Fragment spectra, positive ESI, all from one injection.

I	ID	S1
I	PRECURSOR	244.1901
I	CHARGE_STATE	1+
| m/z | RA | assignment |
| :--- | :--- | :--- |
| 226.1803 | 1000 | C13H24NO2+ (loss of H2O) |
| 180.1747 | 269 | C12H22N+ (loss of CH2O2 + H2O) |
| 227.1835 | 197 |  |
| 163.1482 | 155 | C12H19+ (loss of CH7NO3) |
| 81.0700 | 93 | C6H9+ (loss of C7H17NO3) |
| 83.0857 | 74 | C6H11+ (loss of C7H15NO3) |
| 95.0855 | 68 | C7H11+ (loss of C6H15NO3) |
| 107.0856 | 65 | C8H11+ (loss of C5H15NO3) |
| 121.1012 | 60 | C9H13+ (loss of C4H13NO3) |
| 97.1012 | 60 | C7H13+ (loss of C6H13NO3) |
| 181.1587 | 58 | C12H21O+ (loss of CH5NO2) |
| 181.1777 | 58 |  |
| 173.1324 | 51 | C13H17+ (loss of H9NO3) |
| 208.1693 | 49 |  |
| 198.1850 | 48 | C12H24NO+ (loss of CH2O2) |
| 93.0700 | 35 |  |
| 111.0805 | 32 | C7H11O+ (loss of C6H15NO2) |
| 124.1122 | 29 |  |
| 109.1013 | 26 |  |
| 100.0756 | 23 |  |
| 164.1514 | 22 |  |
| 97.0647 | 21 |  |
Result: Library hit: N-Undecanoylglycine; C13H25NO3; [M+H]+; CCCCCCCCCCC(=O)NCC(=O)O. Chain isomers are possible. Eluted at 7.3 min.

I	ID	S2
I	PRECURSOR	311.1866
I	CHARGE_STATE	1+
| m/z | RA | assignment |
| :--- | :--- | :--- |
| 209.1173 | 1000 | C13H16NNa+• |
| 237.1119 | 755 | C14H16NNaO+• |
| 210.1198 | 160 |  |
| 238.1150 | 149 |  |
| 255.1225 | 135 | C14H18NNaO2+• |
| 153.0546 | 66 |  |
| 293.1740 | 64 |  |
| 181.0500 | 58 |  |
| 148.0867 | 56 |  |
| 288.9274 | 36 |  |
| 191.1059 | 36 | C12H15O2+ (loss of C6H11NNa) |
| 189.1134 | 35 |  |
| 81.0700 | 29 |  |
| 230.1392 | 27 |  |
| 277.2143 | 27 |  |
| 267.1514 | 27 |  |
| 149.0959 | 25 |  |
| 107.0603 | 25 |  |
| 163.1114 | 22 | C11H15O+ (loss of C7H11NNaO) |
| 294.2419 | 21 |  |
| 107.0855 | 21 |  |
| 124.0875 | 21 |  |
Result: [M+Na]+ of C18H26NO2. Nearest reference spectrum pranolium, CC(C)[N+](C)(C)CC(O)COc1cccc2ccccc12; the fit is partial, so an isomer is as likely. Eluted at 9.2 min.

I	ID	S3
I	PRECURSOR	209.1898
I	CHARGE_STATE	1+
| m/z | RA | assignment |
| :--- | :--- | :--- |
| 209.1900 | 1000 | C14H25O+ (precursor) |
| 153.1274 | 636 | C10H17O+ (loss of C4H8) |
| 125.0961 | 366 | C8H13O+ (*C#CC(C)(O)CC(C)C) |
| 95.0855 | 349 | C7H11+ (loss of C7H14O) |
| 135.1168 | 329 | C10H15+ (loss of C4H10O) |
| 83.0857 | 178 | C6H11+ (loss of C8H14O) |
| 109.1012 | 178 | C8H13+ (loss of C6H12O) |
| 107.0855 | 178 | C8H11+ (loss of C6H14O) |
| 85.1013 | 159 | C6H13+ (loss of C8H12O) |
| 121.1012 | 108 | C9H13+ (loss of C5H12O) |
| 150.0662 | 107 |  |
| 154.1307 | 97 |  |
| 167.1428 | 97 | C11H19O+ (loss of C3H6) |
| 84.9598 | 90 |  |
| 111.0805 | 88 | C7H11O+ (loss of C7H14) |
| 191.1794 | 86 | C14H23+ (loss of H2O) |
| 168.0769 | 67 |  |
| 97.0648 | 67 | C6H9O+ (loss of C8H16) |
| 93.0700 | 54 | C7H9+ (loss of C7H16O) |
| 81.0699 | 50 | C6H9+ (loss of C8H16O) |
| 83.0492 | 49 | C5H7O+ (loss of C9H18) |
| 192.1018 | 44 |  |
Result: Level 2: 2,4,7,9-Tetramethyl-5-decyne-4,7-diol | C14H26O2 | [M+H-H2O]+ | CC(C)CC(C)(O)C#CC(C)(O)CC(C)C. Eluted at 9.4 min.

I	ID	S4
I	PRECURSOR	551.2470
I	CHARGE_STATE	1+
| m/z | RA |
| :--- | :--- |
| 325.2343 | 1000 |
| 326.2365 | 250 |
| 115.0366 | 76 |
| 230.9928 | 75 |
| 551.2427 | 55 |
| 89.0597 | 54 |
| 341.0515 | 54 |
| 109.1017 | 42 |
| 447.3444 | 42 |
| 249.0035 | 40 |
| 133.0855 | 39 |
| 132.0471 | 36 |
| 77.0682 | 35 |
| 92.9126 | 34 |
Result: Not annotated. Eluted at 9.7 min.

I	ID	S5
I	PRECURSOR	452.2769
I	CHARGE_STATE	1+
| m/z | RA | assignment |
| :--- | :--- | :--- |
| 311.2573 | 1000 | C19H35O3+ (loss of C2H8NO4P) |
| 312.2613 | 255 |  |
| 121.1015 | 126 | C9H13+ |
| 83.0858 | 95 | C6H11+ |
| 95.0857 | 91 | C7H11+ |
| 107.0855 | 85 | C8H11+ |
| 87.0441 | 82 | C4H7O2+ |
| 81.0702 | 51 | C6H9+ |
| 327.2717 | 47 |  |
| 157.1229 | 46 | C9H17O2+ |
| 261.1844 | 46 |  |
| 109.1015 | 44 | C8H13+ |
| 89.0597 | 44 | C4H9O2+ |
| 133.1014 | 43 | C10H13+ |
| 229.1582 | 41 | C16H21O+ |
| 97.1009 | 39 |  |
| 187.1124 | 36 |  |
| 211.1483 | 36 |  |
| 91.9278 | 30 |  |
| 119.0853 | 29 |  |
| 97.0647 | 29 |  |
| 447.3492 | 28 |  |
Result: Fragments are those of a lysophosphatidylethanolamine. Mass fits LPE 16:1, C21H42NO7P, as [M+H]+. Eluted at 9.7 min.

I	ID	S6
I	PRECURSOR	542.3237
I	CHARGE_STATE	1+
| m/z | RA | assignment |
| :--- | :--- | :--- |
| 184.0734 | 1000 | C5H15NO4P+ |
| 104.1071 | 958 | C5H14NO+ |
| 86.0966 | 225 | C5H12N+ |
| 542.3221 | 150 | C28H49NO7P+ (precursor) |
| 124.9995 | 105 | C2H6O4P+ |
| 185.0769 | 51 |  |
| 524.3142 | 27 |  |
| 105.1101 | 27 |  |
| 151.0752 | 23 |  |
| 101.0596 | 18 |  |
| 525.3124 | 16 |  |
| 91.9258 | 16 |  |
| 95.0857 | 15 |  |
| 123.0802 | 14 |  |
| 436.3993 | 13 |  |
| 326.7796 | 13 |  |
| 145.0996 | 12 |  |
| 385.0768 | 12 |  |
Result: lysophosphatidylcholine; LPC 20:5; C28H48NO7P; [M+H]+. Eluted at 9.8 min.

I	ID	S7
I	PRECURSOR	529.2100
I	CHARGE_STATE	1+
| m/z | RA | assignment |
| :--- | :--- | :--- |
| 292.0942 | 1000 | C16H15NNaO3+ |
| 529.2111 | 418 | C32H30N2NaO4+ (precursor) |
| 238.1224 | 217 | C16H16NO+ |
| 293.0972 | 210 |  |
| 260.1042 | 159 | C16H15NNaO+ |
| 105.0337 | 87 | C7H5O+ |
| 117.0701 | 74 | C9H9+ |
| 89.0597 | 70 |  |
| 242.2849 | 64 |  |
| 427.1898 | 38 |  |
| 261.1087 | 30 |  |
| 401.2292 | 22 |  |
| 133.0861 | 22 |  |
| 307.0318 | 19 |  |
| 122.0607 | 18 | C7H8NO+ |
| 158.8300 | 18 |  |
| 239.1264 | 18 |  |
| 209.1172 | 18 |  |
| 149.0966 | 18 |  |
| 91.9251 | 17 |  |
| 416.1963 | 17 |  |
| 306.1819 | 17 |  |
Result: [M+Na]+ of C32H30N2O4. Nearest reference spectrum Asperphenamate, O=C(NC(COC(=O)C(Cc1ccccc1)NC(=O)c1ccccc1)Cc1ccccc1)c1ccccc1; the fit is partial, so an isomer is as likely. Eluted at 10.1 min.

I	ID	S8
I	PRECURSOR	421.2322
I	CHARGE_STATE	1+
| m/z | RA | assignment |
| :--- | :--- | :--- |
| 421.2329 | 1000 | C18H39NaO7P+ (precursor) |
| 146.9818 | 350 | C2H5NaO4P+ |
| 321.1436 | 319 | C12H27NaO6P+ (loss of C6H12O) |
| 221.0553 | 108 | C6H15NaO5P+ |
| 203.0442 | 67 | C6H13NaO4P+ |
| 285.2210 | 55 |  |
| 90.9768 | 50 |  |
| 322.1471 | 48 |  |
| 80.9480 | 42 |  |
| 267.2116 | 34 |  |
| 158.9645 | 33 |  |
| 216.9227 | 29 |  |
| 95.0858 | 25 |  |
| 226.9520 | 24 |  |
| 133.1012 | 22 |  |
| 227.1803 | 21 |  |
| 121.1011 | 20 |  |
| 277.2161 | 19 |  |
| 109.1010 | 18 |  |
| 81.0701 | 18 |  |
| 119.0856 | 17 |  |
| 147.1170 | 16 |  |
Result: Formula C18H39O7P, ion [M+Na]+. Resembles Tri(butoxyethyl)phosphate (CCCCOCCOP(=O)(OCCOCCCC)OCCOCCCC) but not peak for peak; possibly an isomer. Eluted at 10.5 min.

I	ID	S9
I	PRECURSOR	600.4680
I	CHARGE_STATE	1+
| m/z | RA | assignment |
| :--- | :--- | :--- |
| 89.0598 | 1000 | C4H9O2+ |
| 133.0860 | 562 | C6H13O3+ |
| 177.1122 | 194 | C8H17O4+ |
| 85.1013 | 169 | C6H13+ |
| 117.0911 | 71 | C6H13O2+ |
| 257.2474 | 71 | C16H33O2+ |
| 87.0442 | 63 | C4H7O2+ |
| 583.4436 | 48 | C30H63O10+ (loss of NH3) |
| 90.0631 | 46 |  |
| 301.2732 | 45 | C18H37O3+ |
| 447.3488 | 36 |  |
| 415.2540 | 35 | C18H39O10+ (loss of C12H27N) |
| 134.0893 | 33 |  |
| 221.1389 | 33 | C10H21O5+ |
| 97.1013 | 33 | C7H13+ |
| 111.1170 | 31 | C8H15+ |
| 584.4446 | 28 |  |
| 99.1168 | 26 | C7H15+ |
| 169.1953 | 24 | C12H25+ |
| 83.0857 | 22 | C6H11+ |
| 213.2220 | 21 | C14H29O+ |
| 600.4631 | 21 | C30H66NO10+ (precursor) |
Result: [M+NH4]+ of Polidocanol (C30H62O10); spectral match. CCCCCCCCCCCCOCCOCCOCCOCCOCCOCCOCCOCCOCCO Chain isomers are possible. Eluted at 10.8 min.

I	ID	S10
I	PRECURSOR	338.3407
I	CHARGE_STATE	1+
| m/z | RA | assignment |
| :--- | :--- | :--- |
| 338.3415 | 1000 | C22H44NO+ (precursor) |
| 83.0857 | 694 | C6H11+ |
| 95.0856 | 637 | C7H11+ |
| 97.1012 | 624 | C7H13+ |
| 321.3146 | 481 | C22H41O+ (loss of NH3) |
| 81.0701 | 442 | C6H9+ |
| 111.1168 | 383 | C8H15+ |
| 135.1169 | 361 | C10H15+ |
| 121.1012 | 336 | C9H13+ |
| 109.1011 | 321 | C8H13+ |
| 303.3044 | 317 | C22H39+ (loss of H2O + NH3) |
| 149.1326 | 274 | C11H17+ (loss of C11H27NO) |
| 100.0758 | 257 | C5H10NO+ |
| 114.0912 | 245 | C6H12NO+ |
| 111.0805 | 214 | C7H11O+ |
| 322.3190 | 213 |  |
| 97.0648 | 209 | C6H9O+ |
| 107.0857 | 206 | C8H11+ |
| 123.1168 | 199 | C9H15+ |
| 128.1069 | 190 | C7H14NO+ |
| 163.1481 | 187 | C12H19+ (loss of C10H25NO) |
| 85.1013 | 164 | C6H13+ |
Result: [M+H]+ of C22H43NO; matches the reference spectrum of NCCCCCCCCCCCCCCCC(=O)C1CCCCC1. The isomer FA 22:1 amide fits about as well. Eluted at 11.2 min.

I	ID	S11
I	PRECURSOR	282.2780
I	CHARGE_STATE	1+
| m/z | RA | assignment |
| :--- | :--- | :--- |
| 282.2781 | 1000 | C18H36NO+ (precursor) |
| 97.1012 | 688 | C7H13+ (loss of C11H23NO) |
| 242.2841 | 688 |  |
| 83.0856 | 657 | C6H11+ (loss of C12H25NO) |
| 247.2419 | 425 | C18H31+ (loss of H2O + NH3) |
| 95.0855 | 408 | C7H11+ (loss of C11H25NO) |
| 81.0700 | 399 | C6H9+ |
| 135.1167 | 367 | C10H15+ (loss of C8H21NO) |
| 265.2522 | 362 | C18H33O+ (loss of NH3) |
| 121.1011 | 307 | C9H13+ (loss of C9H23NO) |
| 111.1168 | 291 | C8H15+ (loss of C10H21NO) |
| 109.1011 | 257 | C8H13+ (loss of C10H23NO) |
| 114.0914 | 245 | C6H12NO+ (loss of C12H24) |
| 149.1324 | 228 | C11H17+ (loss of C7H19NO) |
| 100.0757 | 223 | C5H10NO+ (loss of C13H26) |
| 107.0855 | 210 | C8H11+ (loss of C10H25NO) |
| 111.0804 | 194 |  |
| 85.1013 | 182 | C6H13+ (loss of C12H23NO) |
| 93.0701 | 154 | C7H9+ (loss of C11H27NO) |
| 97.0648 | 149 |  |
| 125.0960 | 142 | C8H13O+ (loss of C10H23N) |
| 123.1169 | 141 | C9H15+ (loss of C9H21NO) |
Result: C18H35NO, seen as [M+H]+: FA 18:1 amide. Eluted at 11.4 min.

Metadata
Source given for the study: environmental samples
Acquired on: Q Exactive
Preparation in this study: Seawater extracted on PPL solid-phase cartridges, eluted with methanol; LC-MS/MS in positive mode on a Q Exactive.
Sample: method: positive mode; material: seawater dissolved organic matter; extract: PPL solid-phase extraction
Project: Marine DOM Hawaii K-Bay Survey
